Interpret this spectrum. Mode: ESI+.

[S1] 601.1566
Peak: 106.029, Intensity: 999 <C6H4NO+> | Peak: 124.040, Intensity: 425 <C6H6NO2+> | Peak: 78.034, Intensity: 122 <C5H4N+> | Peak: 478.125, Intensity: 72 <C24H20N3O8+> |
Peak: 107.032, Intensity: 62 | Peak: 96.044, Intensity: 56 | Peak: 86.097, Intensity: 29 | Peak: 70.065, Intensity: 26 |
Peak: 479.128, Intensity: 24 | Peak: 355.093, Intensity: 24
Assignment: Level 3: C30H24N4O10 | [M+H]+ | Nicofuranose or isomer | O=C(OCC1OC(O)(COC(=O)c2cccnc2)C(OC(=O)c2cccnc2)C1OC(=O)c1cccnc1)c1cccnc1. Belongs to Organic acids and derivatives / Carboxylic acids and derivatives. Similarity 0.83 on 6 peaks. Observed at 186 s.

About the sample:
Organism: Homo sapiens
Acquired on: Q Exactive
Preparation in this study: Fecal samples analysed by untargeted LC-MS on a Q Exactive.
Material: feces
Clinical group: inflammatory bowel disease
Title: IBD Stool Samples Metabolomics
Accession: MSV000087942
